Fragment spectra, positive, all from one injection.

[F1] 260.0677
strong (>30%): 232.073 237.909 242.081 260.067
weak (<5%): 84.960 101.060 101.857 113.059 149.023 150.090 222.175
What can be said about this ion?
No confident match or formula. Eluted at 0.6 min.

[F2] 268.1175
strong (>30%): 190.086 [C11H12NO2+ loss of C2H6O3] 250.107 [C13H16NO4+ loss of H2O] 268.118 [precursor]
medium (5-30%): 152.107 [C9H14NO+ loss of C4H4O4] 191.090 204.102 [C12H14NO2+ loss of CH2O2 + H2O] 222.112 [C12H16NO3+ loss of CH2O2] 251.110
weak (<5%): 158.071 236.092 244.886
What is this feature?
C13H18NO5+; most likely C13H17NO5 as [M+H]+. No structure assigned. Class: Carboxylic acids and derivatives. (p = 0.98). Eluted at 1.1 min.

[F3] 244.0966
strong (>30%): 226.087 [C14H12NO2+ loss of H2O] 244.097 [precursor]
medium (5-30%): 220.906
weak (<5%): 181.928 198.091 [C13H12NO+ loss of CH2O2] 216.066 [C12H10NO3+ loss of C2H4] 238.918
Best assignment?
C14H14NO3+; most likely C14H13NO3 as [M+H]+. No structure assigned. (p = 0.90). Eluted at 1.3 min.
Possible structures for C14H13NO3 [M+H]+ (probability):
2-amino-4-(4-methoxyphenyl)benzoic acid, COc1ccc(-c2ccc(C(=O)O)c(N)c2)cc1, p=0.14
1-(1-hydroxy-3,6-dimethyl-8-nitrosonaphthalen-2-yl)ethanone, CC(=O)c1c(C)cc2cc(C)cc(N=O)c2c1O, p=0.04
something else, p=0.82

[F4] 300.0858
strong (>30%): 238.086 [C15H12NO2+ loss of CH2O3] 282.075 [C16H12NO4+ loss of H2O]
medium (5-30%): 210.054 [C13H8NO2+ loss of C3H6O3] 212.107 [C14H14NO+ loss of C2O4] 256.096 [C15H14NO3+ loss of CO2] 300.087 [precursor]
weak (<5%): 89.060 239.090 282.105 283.078
What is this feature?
C16H14NO5+; most likely C16H13NO5 as [M+H]+. No structure assigned. (p = 0.91). Eluted at 1.5 min.

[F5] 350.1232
strong (>30%): 188.107 [C12H14NO+ loss of C5H6O6] 228.065 [C13H10NO3+ loss of C4H10O4] 256.097 [C15H14NO3+ loss of C2H6O4] 274.107 [C15H16NO4+ loss of C2H4O3] 318.097 [C16H16NO6+ loss of CH4O]
medium (5-30%): 90.977 178.086 [C10H12NO2+ loss of C7H8O5] 180.102 [C10H14NO2+ loss of C7H6O5] 206.118 [C12H16NO2+ loss of C5H4O5] 228.102 [C14H14NO2+ loss of C3H6O5] 246.075 [C13H12NO4+ loss of C4H8O3] 300.086 [C16H14NO5+ loss of CH6O2] 319.099 332.112 [C17H18NO6+ loss of H2O] 336.106 [C16H18NO7+ loss of CH2] 350.123 [precursor]
weak (<5%): 270.111
Identity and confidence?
The ion is C17H20NO7+. (p = 1.00). Eluted at 1.6 min.

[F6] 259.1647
strong (>30%): 154.086 [C8H12NO2+ loss of C4H11NO2] 214.107 [C10H16NO4+ loss of C2H7N]
medium (5-30%): 101.060 [C5H9O2+ loss of C7H14N2O2] 126.091 [C7H12NO+ loss of C5H11NO3] 182.081 [C9H12NO3+ loss of C3H11NO]
weak (<5%): 155.090 214.086
What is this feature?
The ion is C12H23N2O4+. (p = 0.99). Eluted at 1.6 min.

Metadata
Mass spectrometer: Q Exactive
Method: C18 RP UHPLC positive, Q Exactive
Run type: standard
Material: standard mix
Study: Neurogerm Core buffer-stored samples.
